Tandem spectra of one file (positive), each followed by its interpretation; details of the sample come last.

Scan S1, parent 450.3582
81.070	19	C6H9+
93.070	16	C7H9+
95.086	26	C7H11+
105.070	16	C8H9+
107.086	24	C8H11+
109.065	16	C7H9O+
109.101	32	C8H13+
121.101	23
125.096	17	C8H13O+
133.101	15	C10H13+
154.123	100	C9H16NO+
172.133	67	C9H18NO2+
199.133	19	C11H19O3+
203.144	16	C14H19O+
Call: Ion formula C27H48NO4+; adduct and structure open. Confidence 0.98. Elutes at 10.8 min.

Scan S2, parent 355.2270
81.070	20	C6H9+
83.086	14	C6H11+
91.058	13
95.086	28	C7H11+
109.102	27	C8H13+
121.101	13
123.117	15	C9H15+
133.101	13	C10H13+
239.144	51	C17H19O+
271.169	18	C18H23O2+ (loss of C5H8O)
281.154	100	C19H21O2+ (loss of C4H10O)
285.011	17
299.164	48	C19H23O3+ (loss of C4H8)
310.230	17	C22H30O+•
Call: Ion formula C23H31O3+; adduct and structure open. Confidence 0.99. Elutes at 11.0 min.

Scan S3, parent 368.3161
95.086	5	C7H11+
109.101	9	C8H13+
112.076	20	C6H10NO+
130.086	16	C6H12NO2+
154.123	60	C9H16NO+
186.149	100	C10H20NO2+
323.240	6
Call: Ion C22H42NO3+, likely [M+H]+ of C22H41NO3; structure open. Confidence 0.96. Elutes at 11.2 min.

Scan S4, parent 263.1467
83.086	3	C6H11+
95.086	3	C7H11+
107.086	3	C8H11+
161.042	9	C10H9S+
163.058	5	C10H11S+
171.117	3	C13H15+ (loss of C3H8OS)
175.058	20	C11H11S+ (loss of C5H12O)
177.073	3	C11H13S+ (loss of C5H10O)
189.073	25	C12H13S+ (loss of C4H10O)
203.089	17	C13H15S+ (loss of C3H8O)
217.105	4	C14H17S+ (loss of C2H6O)
245.190	3
246.144	3	C16H22S+•
263.146	100	precursor
Call: Ion formula C16H23OS+; adduct and structure open. Confidence 0.91. Elutes at 9.7 min.

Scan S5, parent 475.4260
81.070	5	C6H9+
95.086	4	C7H11+
196.170	100	C12H22NO+
213.196	28	C12H25N2O+
458.400	10	C30H52NO2+ (loss of NH3)
475.421	4	precursor
Call: Ion formula C30H55N2O2+; adduct and structure open. Confidence 0.92. Elutes at 11.4 min.

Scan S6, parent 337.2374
95.086	53	C7H11+
99.044	39	C5H7O2+
107.086	52	C8H11+
109.101	41	C8H13+
121.101	47
125.096	37	C8H13O+
133.101	68	C10H13+
135.117	37	C10H15+
147.117	51	C11H15+
161.133	36	C12H17+
173.133	52	C13H17+
217.195	100	C16H25+
301.217	37	C20H29O2+ (loss of 2 H2O)
319.225	37
Call: Ion formula C20H33O4+; adduct and structure open. Confidence 1.00. Elutes at 10.0 min.

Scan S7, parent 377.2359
77.006	6	C2H5OS+
85.101	13	C6H13+
87.044	12	C4H7O2+
89.060	5
105.001	59	C3H5O2S+
119.016	100	C4H7O2S+
137.027	5	C4H9O3S+
191.037	11	C7H11O4S+
Call: Ion C19H37O5S+, likely [M+H]+ of C19H36O5S; structure open. Class: Carboxylic acids and derivatives. Confidence 0.91. Elutes at 10.9 min.

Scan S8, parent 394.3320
84.081	6	C5H10N+
89.060	12
112.076	100	C6H10NO+
130.086	85	C6H12NO2+
133.086	6
195.123	15
Call: Ion C24H44NO3+, likely [M+H]+ of C24H43NO3; structure open. Confidence 0.85. Elutes at 11.2 min.

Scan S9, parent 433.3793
95.086	4	C7H11+
109.101	11	C8H13+
154.123	100	C9H16NO+
171.149	72	C9H19N2O+
416.352	5	C27H46NO2+ (loss of NH3)
433.380	8	precursor
Call: Ion formula C27H49N2O2+; adduct and structure open. Confidence 0.99. Elutes at 11.1 min.

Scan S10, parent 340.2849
81.070	5	C6H9+
95.086	26	C7H11+
97.101	13	C7H13+
123.081	5
140.107	100	C8H14NO+
147.117	4	C11H15+
158.118	99	C8H16NO2+
201.164	4
233.190	11
251.201	9	C16H27O2+ (loss of C4H11NO)
287.237	7	C20H31O+ (loss of 2 H2O + NH3)
295.209	27
305.247	8	C20H33O2+ (loss of H2O + NH3)
323.258	8	C20H35O3+ (loss of NH3)
Call: Ion formula C20H38NO3+; adduct and structure open. Confidence 1.00. Elutes at 10.6 min.

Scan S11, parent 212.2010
83.049	62	C5H7O+
130.159	54	C8H20N+ (loss of C5H6O)
212.201	100	precursor
Call: Ion C13H26NO+, likely [M+H]+ of C13H25NO; structure open. Confidence 0.99. Elutes at 10.1 min.
Structure candidates for C13H25NO [M+H]+, most likely first: CCCCCCCCNC(=O)C=C(C)C (in silico) (0.14); N,N-dibutyl-3-methylbut-2-enamide, CCCCN(CCCC)C(=O)C=C(C)C (0.07); none of these (0.79)

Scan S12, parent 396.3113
85.101	21	C6H13+
89.060	49
109.101	15	C8H13+
123.081	21
133.086	30
154.123	44	C9H16NO+
172.133	61	C9H18NO2+
239.149	20
328.265	20	C22H34NO+ (loss of CH8O3)
329.247	16	C22H33O2+ (loss of CH9NO2)
346.274	73	C22H36NO2+ (loss of CH6O2)
364.285	100	C22H38NO3+ (loss of CH4O)
379.306	22
396.316	30	precursor
Call: Ion formula C23H42NO4+; adduct and structure open. Confidence 0.99. Elutes at 10.3 min.

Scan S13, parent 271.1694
81.070	5	C6H9+
95.086	6	C7H11+
109.101	5	C8H13+
185.133	6	C14H17+ (loss of C4H6O2)
197.132	10	C15H17+ (loss of C3H6O2)
213.128	34	C15H17O+ (loss of C3H6O)
224.120	32	C16H16O+•
225.128	37	C16H17O+ (loss of C2H6O)
229.159	5	C16H21O+ (loss of C2H2O)
235.149	8	C18H19+ (loss of 2 H2O)
253.159	65	C18H21O+ (loss of H2O)
254.112	11
257.175	8
271.168	100	precursor
Call: Ion formula C18H23O2+; adduct and structure open. Confidence 1.00. Elutes at 10.1 min.

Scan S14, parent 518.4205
85.065	12	C5H9O+
91.054	13	C7H7+
93.070	75	C7H9+
110.097	100	C7H12N+
112.076	32	C6H10NO+
130.087	39	C6H12NO2+
145.101	22	C11H13+
187.112	14	C13H15O+
205.123	30	C13H17O2+
222.149	12	C13H20NO2+
237.149	9	C14H21O3+
282.278	9
374.342	15	C25H44NO+
518.419	9	precursor
Call: Ion formula C32H56NO4+; adduct and structure open. Confidence 0.97. Elutes at 12.2 min.

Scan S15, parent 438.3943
89.060	8
109.101	12	C8H13+
133.086	7
154.123	80	C9H16NO+
172.133	100	C9H18NO2+
172.169	7	C10H22NO+
173.174	8
239.149	7
Call: Ion C27H52NO3+, likely [M+H]+ of C27H51NO3; structure open. Confidence 0.94. Elutes at 12.0 min.
Structure candidates for C27H51NO3 [M+H]+, most likely first: CCCCCCCCCCCCCCCCCC(=O)NCC1(CC(=O)O)CCCCC1 (in silico) (0.21); none of these (0.79)

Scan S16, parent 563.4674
111.044	5	C6H7O2+
153.055	10	C8H9O3+
181.050	10	C9H9O4+
191.107	8	C12H15O2+
209.118	100	C12H17O3+
237.113	100	C13H17O4+
293.175	12	C17H25O4+
507.405	4	C31H55O5+ (loss of C4H8)
Call: Ion formula C35H63O5+; adduct and structure open. Confidence 0.98. Elutes at 12.5 min.

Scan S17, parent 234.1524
100.076	12	C5H10NO+
156.139	100	C9H18NO+ (loss of C2H6OS)
Call: Best ion formula, uncertain: C11H24NO2S+. Confidence 0.57. Elutes at 9.6 min.

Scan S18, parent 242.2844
81.070	4
85.065	2
85.101	4	C6H13+
95.049	3
95.086	4
109.101	2
113.060	34
130.159	45	C8H20N+
189.164	2
242.284	100	precursor
Call: Ion formula C16H36N+; adduct and structure open. Class: Organonitrogen compounds. Confidence 1.00. Elutes at 9.5 min.

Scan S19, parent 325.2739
81.070	31	C6H9+
83.086	11	C6H11+
93.070	16	C7H9+
95.086	37	C7H11+
97.065	13	C6H9O+
107.086	16	C8H11+
109.101	30	C8H13+
121.101	35
123.117	17	C9H15+
135.117	26	C10H15+
149.133	17	C11H17+
175.148	10	C13H19+
289.253	31	C20H33O+ (loss of 2 H2O)
307.263	100	C20H35O2+ (loss of H2O)
Call: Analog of FA 20:2; mass difference +15.9949, +O. (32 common, 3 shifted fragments) Formula C20H36O3, [M+H]+. Reads as an extra oxygen (hydroxylated or oxidized form). The scaffold is a hypothesis. Elutes at 11.0 min.

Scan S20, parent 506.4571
95.086	7	C7H11+
107.086	8	C8H11+
109.101	6	C8H13+
224.201	100	C14H26NO+
242.155	6
242.212	66	C14H28NO2+
297.279	10	C19H37O2+
317.832	6
419.996	4
488.447	7	C32H58NO2+ (loss of H2O)
Call: Ion C32H60NO3+, likely [M+H]+ of C32H59NO3; structure open. Confidence 0.86. Elutes at 12.7 min.

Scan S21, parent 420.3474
81.070	11	C6H9+
93.070	6	C7H9+
95.086	31	C7H11+
97.101	14	C7H13+
109.101	6	C8H13+
121.101	5
123.080	7
140.107	100	C8H14NO+
142.123	17
158.118	94	C8H16NO2+
199.133	13
384.327	14
402.337	15
420.348	45	precursor
Call: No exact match. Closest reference: FA 18:2 amide of gamma-aminobutyric acid ([M+H]+ 366.3003), shifted by +54.0470 (+C4H6). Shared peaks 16, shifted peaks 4. Formula C26H45NO3, [M+H]+. The scaffold is a hypothesis. Elutes at 11.1 min.

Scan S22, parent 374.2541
111.081	15	C7H11O+
153.091	100	C9H13O2+
171.102	38	C9H15O3+
195.102	8	C11H15O3+
Call: Ion C19H36NO6+, likely [M+NH4]+ of C19H32O6; structure open. Confidence 0.92. Elutes at 9.9 min.

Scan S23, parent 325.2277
176.107	64	C11H14NO+
281.165	10	C18H21N2O+ (loss of C3H8)
296.189	5
325.228	100	precursor
Call: Ion formula C21H29N2O+; adduct and structure open. Class: Benzene and substituted derivatives. Confidence 1.00. Elutes at 10.5 min.

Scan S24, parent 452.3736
89.060	25
97.101	19	C7H13+
107.086	19	C8H11+
109.101	25	C8H13+
125.096	18	C8H13O+
133.086	18
139.075	20	C8H11O2+
153.091	27	C9H13O2+
170.118	100	C9H16NO2+
173.117	18	C9H17O3+
229.144	35	C12H21O4+
239.149	25
282.280	38	C18H36NO+
416.352	19	C27H46NO2+ (loss of 2 H2O)
Call: Ion formula C27H50NO4+; adduct and structure open. Confidence 0.91. Elutes at 11.6 min.

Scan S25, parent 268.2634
81.070	3	C6H9+
84.081	2	C5H10N+
85.101	1	C6H13+
95.086	3	C7H11+
97.065	1	C6H9O+
109.101	2	C8H13+
123.117	1	C9H15+
154.077	1
156.175	8	C10H22N+
211.205	1	C14H27O+ (loss of C3H7N)
222.139	1
233.154	1
250.132	1
268.264	100	precursor
Call: Ion formula C17H34NO+; adduct and structure open. Confidence 1.00. Elutes at 9.6 min.

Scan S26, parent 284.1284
105.034	14	C7H5O+
111.081	100	C7H11O+
144.081	12	C10H10N+
146.060	27	C9H8NO+
149.060	75	C9H9O2+
172.040	17	C10H6NO2+
190.050	24	C10H8NO3+ (loss of C7H10)
191.071	13	C11H11O3+ (loss of C6H7N)
228.139	33	C15H18NO+ (loss of C2O2)
243.178	30
249.186	14
256.134	88	C16H18NO2+ (loss of CO)
267.195	14
284.128	73	precursor
Call: Ion formula C17H18NO3+; adduct and structure open. Confidence 1.00. Elutes at 10.0 min.

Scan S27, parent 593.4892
95.086	16	C7H11+
109.101	9	C8H13+
140.107	88	C8H14NO+
154.123	46	C9H16NO+
158.118	100	C8H16NO2+
171.149	4	C9H19N2O+
172.133	39	C9H18NO2+
294.208	6
310.311	16	C20H40NO+
312.218	16	C17H30NO4+
363.174	5
422.366	4
Call: Level 4: C35H65N2O5+. Elutes at 11.2 min.

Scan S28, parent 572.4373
85.065	10	C5H9O+
85.101	23	C6H13+
89.060	100	C4H9O2+
93.070	10	C7H9+
95.049	8	C6H7O+
95.086	9	C7H11+
107.086	10	C8H11+
109.065	11	C7H9O+
121.102	9
133.086	61	C6H13O3+
149.096	9	C10H13O+
167.107	9	C10H15O2+
177.113	19	C8H17O4+
555.415	8
Call: Ion C28H62NO10+, likely [M+NH4]+ of C28H58O10; structure open. Class: Organooxygen compounds. Confidence 0.91. Elutes at 10.4 min.
Structure candidates for C28H58O10 [M+NH4]+, most likely first: CCCCCCCCCCOCCOCCOCCOCCOCCOCCOCCOCCOCCO (0.46); CC(C)CCCCCCCOCCOCCOCCOCCOCCOCCOCCOCCOCCO (0.05); none of these (0.49)

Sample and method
Source given for the study: environmental samples
Acquired on: Q Exactive
Study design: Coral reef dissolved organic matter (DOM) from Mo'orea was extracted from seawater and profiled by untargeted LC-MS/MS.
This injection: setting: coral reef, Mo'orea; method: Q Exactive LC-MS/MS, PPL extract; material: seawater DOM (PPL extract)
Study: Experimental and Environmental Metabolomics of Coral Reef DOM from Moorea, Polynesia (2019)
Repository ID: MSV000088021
